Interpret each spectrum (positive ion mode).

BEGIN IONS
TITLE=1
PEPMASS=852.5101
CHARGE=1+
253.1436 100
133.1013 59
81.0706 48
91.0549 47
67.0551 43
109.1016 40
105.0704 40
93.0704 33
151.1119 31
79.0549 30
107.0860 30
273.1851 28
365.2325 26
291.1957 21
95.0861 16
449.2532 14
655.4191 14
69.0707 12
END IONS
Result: C45H74NO14+; most likely C45H70O14 as [M+NH4]+. No structure assigned. (p = 0.93). CE 27.5.
Fragment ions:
- 67.0551 C5H7+
- 69.0707 C5H9+
- 79.0549 C6H7+
- 81.0706 C6H9+
- 91.0549 C7H7+
- 93.0704 C7H9+
- 95.0861 C7H11+
- 105.0704 C8H9+
- 107.0860 C8H11+
- 109.1016 C8H13+
- 133.1013 C10H13+
- 151.1119 C10H15O+
- 253.1436 C14H21O4+
- 273.1851 C18H25O2+
- 291.1957 C18H27O3+
- 365.2325 C21H33O5+
- 449.2532 C25H37O7+

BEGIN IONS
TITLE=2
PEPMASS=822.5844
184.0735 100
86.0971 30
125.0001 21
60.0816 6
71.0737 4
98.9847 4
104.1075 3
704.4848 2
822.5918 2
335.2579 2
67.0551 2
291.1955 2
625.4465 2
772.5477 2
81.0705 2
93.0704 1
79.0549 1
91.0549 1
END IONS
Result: No confident match or formula. CE 27.5.

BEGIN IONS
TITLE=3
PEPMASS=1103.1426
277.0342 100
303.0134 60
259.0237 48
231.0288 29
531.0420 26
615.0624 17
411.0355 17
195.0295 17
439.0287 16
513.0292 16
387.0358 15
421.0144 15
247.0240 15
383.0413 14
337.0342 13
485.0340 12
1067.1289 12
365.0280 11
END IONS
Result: No confident match or formula. CE 27.5.

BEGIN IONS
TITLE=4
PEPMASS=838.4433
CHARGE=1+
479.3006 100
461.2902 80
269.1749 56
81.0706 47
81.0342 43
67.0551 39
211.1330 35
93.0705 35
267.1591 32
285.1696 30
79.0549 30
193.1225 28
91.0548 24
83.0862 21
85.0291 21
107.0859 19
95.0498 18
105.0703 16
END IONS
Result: C39H68NO18+; most likely C39H64O18 as [M+NH4]+. No structure assigned. (p = 0.93). CE 27.5.
Fragment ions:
- 67.0551 C5H7+
- 79.0549 C6H7+
- 81.0342 C5H5O+
- 81.0706 C6H9+
- 83.0862 C6H11+
- 85.0291 C4H5O2+
- 91.0548 C7H7+
- 93.0705 C7H9+
- 95.0498 C6H7O+
- 105.0703 C8H9+
- 107.0859 C8H11+
- 193.1225 C12H17O2+
- 211.1330 C12H19O3+
- 267.1591 C15H23O4+
- 269.1749 C15H25O4+
- 285.1696 C15H25O5+
- 461.2902 C27H41O6+
- 479.3006 C27H43O7+

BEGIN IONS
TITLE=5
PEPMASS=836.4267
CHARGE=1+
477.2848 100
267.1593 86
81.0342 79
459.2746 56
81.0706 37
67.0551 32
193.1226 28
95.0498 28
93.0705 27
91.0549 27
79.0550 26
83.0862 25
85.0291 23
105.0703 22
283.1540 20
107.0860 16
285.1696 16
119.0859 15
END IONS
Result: C39H66NO18+; most likely C39H62O18 as [M+NH4]+. No structure assigned. (p = 0.93). CE 27.5.
Fragment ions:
- 67.0551 C5H7+
- 79.0550 C6H7+
- 81.0342 C5H5O+
- 81.0706 C6H9+
- 83.0862 C6H11+
- 85.0291 C4H5O2+
- 91.0549 C7H7+
- 93.0705 C7H9+
- 95.0498 C6H7O+
- 105.0703 C8H9+
- 107.0860 C8H11+
- 119.0859 C9H11+
- 193.1226 C12H17O2+
- 267.1593 C15H23O4+
- 283.1540 C15H23O5+
- 285.1696 C15H25O5+
- 459.2746 C27H39O6+
- 477.2848 C27H41O7+

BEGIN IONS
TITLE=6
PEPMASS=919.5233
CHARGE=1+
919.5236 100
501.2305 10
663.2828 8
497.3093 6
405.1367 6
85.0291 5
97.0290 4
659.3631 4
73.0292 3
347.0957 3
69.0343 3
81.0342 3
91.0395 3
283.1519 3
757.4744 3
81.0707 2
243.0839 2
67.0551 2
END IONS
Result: C44H80NaO18+; most likely C44H80O18 as [M+Na]+. No structure assigned. Class: Saccharolipids. (p = 0.93). CE 27.5.
Fragment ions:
- 67.0551 C5H7+
- 69.0343 C4H5O+
- 73.0292 C3H5O2+
- 81.0342 C5H5O+
- 81.0707 C6H9+
- 85.0291 C4H5O2+
- 91.0395 C3H7O3+
- 97.0290 C5H5O2+
- 243.0839 C9H16NaO6+
- 283.1519 C13H24NaO5+
- 347.0957 C12H20NaO10+
- 405.1367 C15H26NaO11+
- 497.3093 C25H46NaO8+
- 501.2305 C22H38NaO11+
- 663.2828 C28H48NaO16+
- 919.5236 precursor

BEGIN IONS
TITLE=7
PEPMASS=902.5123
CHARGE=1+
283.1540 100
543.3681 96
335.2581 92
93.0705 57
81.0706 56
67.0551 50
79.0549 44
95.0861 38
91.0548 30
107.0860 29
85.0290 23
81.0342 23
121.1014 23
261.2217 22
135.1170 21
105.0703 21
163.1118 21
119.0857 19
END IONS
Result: C45H76NO17+; most likely C45H72O17 as [M+NH4]+. No structure assigned. (p = 0.94). CE 27.5.
Fragment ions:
- 67.0551 C5H7+
- 79.0549 C6H7+
- 81.0342 C5H5O+
- 81.0706 C6H9+
- 85.0290 C4H5O2+
- 91.0548 C7H7+
- 93.0705 C7H9+
- 95.0861 C7H11+
- 105.0703 C8H9+
- 107.0860 C8H11+
- 119.0857 C9H11+
- 121.1014 C9H13+
- 135.1170 C10H15+
- 163.1118 C11H15O+
- 261.2217 C18H29O+
- 283.1540 C15H23O5+
- 335.2581 C21H35O3+
- 543.3681 C33H51O6+

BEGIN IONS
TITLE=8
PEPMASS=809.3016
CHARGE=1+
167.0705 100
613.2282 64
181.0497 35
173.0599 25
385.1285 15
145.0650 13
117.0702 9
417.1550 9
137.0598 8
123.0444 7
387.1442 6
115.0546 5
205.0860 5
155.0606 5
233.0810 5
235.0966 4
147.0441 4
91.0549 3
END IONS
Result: C42H49O16+; most likely C42H48O16 as [M+H]+. No structure assigned. (p = 0.93). CE 27.5.
Fragment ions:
- 115.0546 C9H7+
- 117.0702 C9H9+
- 123.0444 C7H7O2+
- 137.0598 C8H9O2+
- 145.0650 C10H9O+
- 167.0705 C9H11O3+
- 173.0599 C11H9O2+
- 181.0497 C9H9O4+
- 205.0860 C12H13O3+
- 233.0810 C13H13O4+
- 235.0966 C13H15O4+
- 385.1285 C21H21O7+
- 387.1442 C21H23O7+
- 417.1550 C22H25O8+
- 613.2282 C32H37O12+

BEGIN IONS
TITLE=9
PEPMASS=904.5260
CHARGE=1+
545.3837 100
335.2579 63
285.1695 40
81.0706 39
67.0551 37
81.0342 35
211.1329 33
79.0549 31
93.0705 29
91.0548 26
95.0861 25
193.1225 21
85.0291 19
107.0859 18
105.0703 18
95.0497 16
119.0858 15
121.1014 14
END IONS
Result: C45H78NO17+; most likely C45H74O17 as [M+NH4]+. No structure assigned. (p = 0.97). CE 27.5.
Fragment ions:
- 67.0551 C5H7+
- 79.0549 C6H7+
- 81.0342 C5H5O+
- 81.0706 C6H9+
- 85.0291 C4H5O2+
- 91.0548 C7H7+
- 93.0705 C7H9+
- 95.0497 C6H7O+
- 95.0861 C7H11+
- 105.0703 C8H9+
- 107.0859 C8H11+
- 119.0858 C9H11+
- 121.1014 C9H13+
- 193.1225 C12H17O2+
- 211.1329 C12H19O3+
- 285.1695 C15H25O5+
- 335.2579 C21H35O3+
- 545.3837 C33H53O6+

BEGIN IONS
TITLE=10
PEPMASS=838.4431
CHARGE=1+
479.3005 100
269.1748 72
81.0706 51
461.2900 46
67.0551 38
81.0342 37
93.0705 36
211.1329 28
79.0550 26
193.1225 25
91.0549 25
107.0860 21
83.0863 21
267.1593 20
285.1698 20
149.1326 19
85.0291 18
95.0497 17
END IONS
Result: C39H68NO18+; most likely C39H64O18 as [M+NH4]+. No structure assigned. (p = 0.93). CE 27.5.
Fragment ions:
- 67.0551 C5H7+
- 79.0550 C6H7+
- 81.0342 C5H5O+
- 81.0706 C6H9+
- 83.0863 C6H11+
- 85.0291 C4H5O2+
- 91.0549 C7H7+
- 93.0705 C7H9+
- 95.0497 C6H7O+
- 107.0860 C8H11+
- 149.1326 C11H17+
- 193.1225 C12H17O2+
- 211.1329 C12H19O3+
- 267.1593 C15H23O4+
- 269.1748 C15H25O4+
- 285.1698 C15H25O5+
- 461.2900 C27H41O6+
- 479.3005 C27H43O7+

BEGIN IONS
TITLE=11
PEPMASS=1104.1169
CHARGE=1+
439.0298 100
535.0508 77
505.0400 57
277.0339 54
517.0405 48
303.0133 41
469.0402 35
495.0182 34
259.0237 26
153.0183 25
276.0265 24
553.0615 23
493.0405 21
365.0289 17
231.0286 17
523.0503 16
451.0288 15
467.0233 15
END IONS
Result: Composition C48H34NO30+; not identified further. Class: Tannins. (p = 0.95). CE 27.5.
Fragment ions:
- 153.0183 C7H5O4+
- 231.0286 C12H7O5+
- 259.0237 C13H7O6+
- 276.0265 C13H8O7+•
- 277.0339 C13H9O7+
- 439.0298 C21H11O11+
- 469.0402 C22H13O12+
- 493.0405 C24H13O12+

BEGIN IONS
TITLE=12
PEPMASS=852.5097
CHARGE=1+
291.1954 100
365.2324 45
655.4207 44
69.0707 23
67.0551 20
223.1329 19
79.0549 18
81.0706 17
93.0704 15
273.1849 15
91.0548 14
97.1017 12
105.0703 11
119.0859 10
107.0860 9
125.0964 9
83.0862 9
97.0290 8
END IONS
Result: C45H74NO14+; most likely C45H70O14 as [M+NH4]+. No structure assigned. (p = 0.92). CE 27.5.
Fragment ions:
- 67.0551 C5H7+
- 69.0707 C5H9+
- 79.0549 C6H7+
- 81.0706 C6H9+
- 83.0862 C6H11+
- 91.0548 C7H7+
- 93.0704 C7H9+
- 97.0290 C5H5O2+
- 97.1017 C7H13+
- 105.0703 C8H9+
- 107.0860 C8H11+
- 119.0859 C9H11+
- 125.0964 C8H13O+
- 223.1329 C13H19O3+
- 273.1849 C18H25O2+
- 291.1954 C18H27O3+
- 365.2324 C21H33O5+
- 655.4207 C39H59O8+

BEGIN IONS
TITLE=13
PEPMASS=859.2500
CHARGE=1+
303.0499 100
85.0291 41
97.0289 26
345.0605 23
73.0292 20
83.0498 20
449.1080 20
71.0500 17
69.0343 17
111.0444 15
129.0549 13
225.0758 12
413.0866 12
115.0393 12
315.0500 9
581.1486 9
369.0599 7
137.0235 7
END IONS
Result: C37H47O23+; most likely C37H46O23 as [M+H]+. No structure assigned. Class: Flavonoids. (p = 1.00). CE 27.5.
Fragment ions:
- 69.0343 C4H5O+
- 71.0500 C4H7O+
- 73.0292 C3H5O2+
- 83.0498 C5H7O+
- 85.0291 C4H5O2+
- 97.0289 C5H5O2+
- 111.0444 C6H7O2+
- 115.0393 C5H7O3+
- 129.0549 C6H9O3+
- 137.0235 C7H5O3+
- 225.0758 C11H13O5+
- 303.0499 C15H11O7+
- 315.0500 C16H11O7+
- 345.0605 C17H13O8+
- 413.0866 C21H17O9+
- 449.1080 C21H21O11+

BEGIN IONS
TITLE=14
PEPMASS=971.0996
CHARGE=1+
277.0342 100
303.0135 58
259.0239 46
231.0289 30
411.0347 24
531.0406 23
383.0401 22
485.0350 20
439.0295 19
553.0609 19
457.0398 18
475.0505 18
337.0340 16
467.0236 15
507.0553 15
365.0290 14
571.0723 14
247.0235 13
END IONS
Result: C41H31O28+; most likely C41H30O28 as [M+H]+. No structure assigned. Class: Tannins. (p = 0.93). CE 27.5.
Fragment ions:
- 231.0289 C12H7O5+
- 247.0235 C12H7O6+
- 259.0239 C13H7O6+
- 277.0342 C13H9O7+
- 383.0401 C19H11O9+
- 411.0347 C20H11O10+
- 439.0295 C21H11O11+
- 457.0398 C21H13O12+
- 475.0505 C21H15O13+
- 485.0350 C22H13O13+
- 507.0553 C25H15O12+
- 553.0609 C26H17O14+
- 571.0723 C26H19O15+

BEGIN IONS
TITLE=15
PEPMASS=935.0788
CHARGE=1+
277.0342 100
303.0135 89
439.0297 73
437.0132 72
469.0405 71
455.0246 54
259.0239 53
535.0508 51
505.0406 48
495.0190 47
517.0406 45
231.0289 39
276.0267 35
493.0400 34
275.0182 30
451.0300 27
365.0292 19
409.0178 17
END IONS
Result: C41H27O26+; most likely C41H26O26 as [M+H]+. No structure assigned. (p = 0.94). CE 27.5.
Fragment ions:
- 231.0289 C12H7O5+
- 259.0239 C13H7O6+
- 275.0182 C13H7O7+
- 276.0267 C13H8O7+•
- 277.0342 C13H9O7+
- 439.0297 C21H11O11+
- 455.0246 C21H11O12+
- 469.0405 C22H13O12+
- 493.0400 C24H13O12+
- 505.0406 C25H13O12+
- 535.0508 C26H15O13+
Ranked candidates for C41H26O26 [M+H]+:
- Castalagin, O=C1OCC2OC(=O)c3cc(O)c(O)c(O)c3-c3c(O)c(O)c(O)c4c3C(=O)OC(C2OC(=O)c2cc(O)c(O)c(O)c2-c2c1cc(O)c(O)c2O)C1OC(=O)c2c-4c(O)c(O)c(O)c2C1O (0.48)
- O=C1OCC2OC(=O)c3cc(O)c(O)c(O)c3-c3c(O)c(O)c(O)c4c3C(=O)OC(C2OC(=O)c2cc(O)c(O)c(O)c2-c2cc1c(O)c(O)c2O)C1OC(=O)c2c-4c(O)c(O)c(O)c2C1O (0.06)
- O=C1OC2C(COC(=O)c3cc(O)c(O)c(O)c3-c3cc1c(O)c(O)c3O)OC(=O)c1cc(O)c(O)c(O)c1-c1c(O)c(O)c(O)c3c1C(=O)OC2C1OC(=O)c2c-3c(O)c(O)c(O)c2C1O (0.04)
- something else (0.42)

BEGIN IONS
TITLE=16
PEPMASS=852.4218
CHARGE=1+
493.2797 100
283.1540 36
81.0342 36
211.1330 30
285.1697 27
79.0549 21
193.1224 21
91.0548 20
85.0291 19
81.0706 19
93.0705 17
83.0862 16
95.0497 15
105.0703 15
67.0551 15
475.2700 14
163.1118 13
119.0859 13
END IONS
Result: C39H66NO19+; most likely C39H62O19 as [M+NH4]+. No structure assigned. (p = 0.94). CE 27.5.
Fragment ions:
- 67.0551 C5H7+
- 79.0549 C6H7+
- 81.0342 C5H5O+
- 81.0706 C6H9+
- 83.0862 C6H11+
- 85.0291 C4H5O2+
- 91.0548 C7H7+
- 93.0705 C7H9+
- 95.0497 C6H7O+
- 105.0703 C8H9+
- 119.0859 C9H11+
- 163.1118 C11H15O+
- 193.1224 C12H17O2+
- 211.1330 C12H19O3+
- 283.1540 C15H23O5+
- 285.1697 C15H25O5+
- 475.2700 C27H39O7+
- 493.2797 C27H41O8+

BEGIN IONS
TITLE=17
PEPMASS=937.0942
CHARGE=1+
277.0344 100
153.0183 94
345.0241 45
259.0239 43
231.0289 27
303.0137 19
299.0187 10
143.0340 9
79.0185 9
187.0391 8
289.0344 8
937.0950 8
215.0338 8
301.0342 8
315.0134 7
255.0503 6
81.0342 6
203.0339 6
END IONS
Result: Composition C41H29O26+; not identified further. Class: Tannins. (p = 1.00). CE 27.5.
Fragment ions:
- 79.0185 C5H3O+
- 81.0342 C5H5O+
- 143.0340 C6H7O4+
- 153.0183 C7H5O4+
- 187.0391 C11H7O3+
- 203.0339 C11H7O4+
- 215.0338 C12H7O4+
- 231.0289 C12H7O5+
- 255.0503 C11H11O7+
- 259.0239 C13H7O6+
- 277.0344 C13H9O7+
- 289.0344 C14H9O7+
- 301.0342 C15H9O7+
- 345.0241 C16H9O9+
- 937.0950 precursor

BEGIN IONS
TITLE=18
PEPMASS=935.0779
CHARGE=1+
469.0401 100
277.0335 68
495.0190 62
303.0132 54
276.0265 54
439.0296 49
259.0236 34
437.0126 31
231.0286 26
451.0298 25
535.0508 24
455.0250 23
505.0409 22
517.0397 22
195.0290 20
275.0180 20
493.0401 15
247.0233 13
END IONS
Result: C41H27O26+; most likely C41H26O26 as [M+H]+. No structure assigned. Class: Tannins. (p = 0.93). CE 27.5.
Fragment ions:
- 195.0290 C9H7O5+
- 231.0286 C12H7O5+
- 247.0233 C12H7O6+
- 259.0236 C13H7O6+
- 276.0265 C13H8O7+•
- 439.0296 C21H11O11+
- 455.0250 C21H11O12+
- 469.0401 C22H13O12+
- 493.0401 C24H13O12+
- 505.0409 C25H13O12+
- 535.0508 C26H15O13+
Ranked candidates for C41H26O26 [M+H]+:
- Castalagin, O=C1OCC2OC(=O)c3cc(O)c(O)c(O)c3-c3c(O)c(O)c(O)c4c3C(=O)OC(C2OC(=O)c2cc(O)c(O)c(O)c2-c2c1cc(O)c(O)c2O)C1OC(=O)c2c-4c(O)c(O)c(O)c2C1O (0.48)
- O=C1OCC2OC(=O)c3cc(O)c(O)c(O)c3-c3c(O)c(O)c(O)c4c3C(=O)OC(C2OC(=O)c2cc(O)c(O)c(O)c2-c2cc1c(O)c(O)c2O)C1OC(=O)c2c-4c(O)c(O)c(O)c2C1O (0.06)
- O=C1OC2C(COC(=O)c3cc(O)c(O)c(O)c3-c3cc1c(O)c(O)c3O)OC(=O)c1cc(O)c(O)c(O)c1-c1c(O)c(O)c(O)c3c1C(=O)OC2C1OC(=O)c2c-3c(O)c(O)c(O)c2C1O (0.04)
- something else (0.42)

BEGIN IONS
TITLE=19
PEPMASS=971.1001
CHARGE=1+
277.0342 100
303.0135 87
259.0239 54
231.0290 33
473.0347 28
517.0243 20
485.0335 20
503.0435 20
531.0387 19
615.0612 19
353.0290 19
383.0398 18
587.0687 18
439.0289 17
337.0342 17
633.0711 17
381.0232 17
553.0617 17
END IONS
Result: C41H31O28+; most likely C41H30O28 as [M+H]+. No structure assigned. Class: Tannins. (p = 0.91). CE 27.5.
Fragment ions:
- 231.0290 C12H7O5+
- 259.0239 C13H7O6+
- 277.0342 C13H9O7+
- 383.0398 C19H11O9+
- 473.0347 C21H13O13+
- 517.0243 C22H13O15+
- 553.0617 C26H17O14+
- 587.0687 C26H19O16+
- 615.0612 C27H19O17+

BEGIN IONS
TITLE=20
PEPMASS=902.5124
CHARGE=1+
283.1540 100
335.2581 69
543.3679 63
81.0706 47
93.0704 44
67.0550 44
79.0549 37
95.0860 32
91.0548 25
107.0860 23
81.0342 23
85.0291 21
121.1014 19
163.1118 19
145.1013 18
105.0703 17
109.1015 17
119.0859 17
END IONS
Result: C45H76NO17+; most likely C45H72O17 as [M+NH4]+. No structure assigned. (p = 0.94). CE 27.5.
Fragment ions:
- 67.0550 C5H7+
- 79.0549 C6H7+
- 81.0342 C5H5O+
- 81.0706 C6H9+
- 85.0291 C4H5O2+
- 91.0548 C7H7+
- 93.0704 C7H9+
- 95.0860 C7H11+
- 105.0703 C8H9+
- 107.0860 C8H11+
- 109.1015 C8H13+
- 119.0859 C9H11+
- 121.1014 C9H13+
- 145.1013 C11H13+
- 163.1118 C11H15O+
- 283.1540 C15H23O5+
- 335.2581 C21H35O3+
- 543.3679 C33H51O6+

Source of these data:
Source given for the study: Syzygium hancei
MS platform: Q Exactive
Title: Reference metabolome of Syzygium hancei, several tissues, redundant spectra removed
